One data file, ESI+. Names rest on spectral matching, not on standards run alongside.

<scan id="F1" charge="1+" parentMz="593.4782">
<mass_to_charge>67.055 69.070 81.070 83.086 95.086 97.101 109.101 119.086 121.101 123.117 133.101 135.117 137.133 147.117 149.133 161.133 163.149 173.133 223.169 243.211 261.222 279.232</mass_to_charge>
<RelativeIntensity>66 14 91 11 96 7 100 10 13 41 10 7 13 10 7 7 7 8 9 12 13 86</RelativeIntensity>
<ann>"C5H7+" "C5H9+" "C6H9+" "C6H11+" "C7H11+" "C7H13+" "C8H13+" "C9H11+" "C9H13+" "C9H15+" "C10H13+" "C10H15+" "C10H17+" "C11H15+" "C11H17+" "C12H17+" "C12H19+" "C13H17+" "C14H23O2+" "C18H27+" "C18H29O+" "C18H31O2+"</ann>
</scan>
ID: Ion formula C36H65O6+; adduct and structure open. Confidence 0.99. Elutes at 11.7 min.

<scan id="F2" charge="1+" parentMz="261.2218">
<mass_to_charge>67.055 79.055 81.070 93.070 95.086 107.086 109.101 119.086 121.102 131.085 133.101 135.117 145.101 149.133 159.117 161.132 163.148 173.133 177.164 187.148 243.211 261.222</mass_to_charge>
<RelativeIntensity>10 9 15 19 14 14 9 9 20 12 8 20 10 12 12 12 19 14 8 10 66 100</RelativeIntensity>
<ann>"C5H7+" "C6H7+" "C6H9+" "C7H9+" "C7H11+" "C8H11+" "C8H13+" "C9H11+" "C9H13+" "C10H11+" "C10H13+" "C10H15+" "C11H13+" "C11H17+" "C12H15+" "C12H17+" "C12H19+" "C13H17+" "C13H21+" "C14H19+" "C18H27+" "C18H29O+ (precursor)"</ann>
</scan>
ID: C18H30O2, seen as [M+H-H2O]+: FA 18:3. Elutes at 11.7 min.

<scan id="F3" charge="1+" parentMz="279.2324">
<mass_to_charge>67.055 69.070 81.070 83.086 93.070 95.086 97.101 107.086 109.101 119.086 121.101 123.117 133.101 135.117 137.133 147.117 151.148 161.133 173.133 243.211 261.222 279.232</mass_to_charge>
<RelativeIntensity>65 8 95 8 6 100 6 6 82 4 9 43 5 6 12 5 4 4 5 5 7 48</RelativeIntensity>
<ann>"C5H7+" "C5H9+" "C6H9+" "C6H11+" "C7H9+" "C7H11+" "C7H13+" "C8H11+" "C8H13+" "C9H11+" "C9H13+" "C9H15+" "C10H13+" "C10H15+" "C10H17+" "C11H15+" "C11H19+" "C12H17+" "" "C18H27+" "C18H29O+" "C18H31O2+ (precursor)"</ann>
</scan>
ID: Ion formula C18H31O2+; adduct and structure open. Likely class: Fatty Acyls. Confidence 1.00. Elutes at 11.7 min.

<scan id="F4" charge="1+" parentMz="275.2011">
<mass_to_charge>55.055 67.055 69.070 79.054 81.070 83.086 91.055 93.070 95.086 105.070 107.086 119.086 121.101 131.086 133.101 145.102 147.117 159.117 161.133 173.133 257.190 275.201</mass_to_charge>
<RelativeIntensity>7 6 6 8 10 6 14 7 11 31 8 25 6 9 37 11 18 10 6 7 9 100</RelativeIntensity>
<ann>"C4H7+" "C5H7+" "C5H9+" "C6H7+" "C6H9+" "C6H11+" "C7H7+" "C7H9+" "C7H11+" "C8H9+" "C8H11+" "C9H11+" "C9H13+" "C10H11+" "C10H13+" "C11H13+" "C11H15+" "C12H15+" "C12H17+" "C13H17+" "C18H25O+" "C18H27O2+ (precursor)"</ann>
</scan>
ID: Ion formula C18H27O2+; adduct and structure open. Confidence 1.00. Elutes at 11.8 min.

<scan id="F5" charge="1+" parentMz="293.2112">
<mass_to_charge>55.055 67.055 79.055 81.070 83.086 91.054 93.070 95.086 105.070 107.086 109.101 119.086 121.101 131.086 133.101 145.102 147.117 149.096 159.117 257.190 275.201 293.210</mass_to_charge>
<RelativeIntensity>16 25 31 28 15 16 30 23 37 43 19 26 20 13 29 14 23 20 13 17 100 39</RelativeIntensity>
<ann>"C4H7+" "C5H7+" "C6H7+" "C6H9+" "C6H11+" "C7H7+" "C7H9+" "C7H11+" "C8H9+" "C8H11+" "C8H13+" "C9H11+" "C9H13+" "C10H11+" "C10H13+" "C11H13+" "C11H15+" "C10H13O+" "C12H15+" "C18H25O+" "C18H27O2+" "C18H29O3+ (precursor)"</ann>
</scan>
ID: Ion formula C18H29O3+; adduct and structure open. Likely class: Fatty Acyls. Confidence 1.00. Elutes at 11.8 min.

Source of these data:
Source given for the study: 818|Bacteroides thetaiotaomicron
MS platform: Q Exactive
Preparation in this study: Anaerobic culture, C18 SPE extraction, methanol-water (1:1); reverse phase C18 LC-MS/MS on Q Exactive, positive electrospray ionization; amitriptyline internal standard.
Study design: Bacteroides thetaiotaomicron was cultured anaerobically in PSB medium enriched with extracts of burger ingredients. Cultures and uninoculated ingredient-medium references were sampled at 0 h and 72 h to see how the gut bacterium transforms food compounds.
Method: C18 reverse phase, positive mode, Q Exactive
Treatment: Lettuce extract
Time: 0 h
Extract: C18 SPE, methanol-water (1:1)
Medium: PSB
Study: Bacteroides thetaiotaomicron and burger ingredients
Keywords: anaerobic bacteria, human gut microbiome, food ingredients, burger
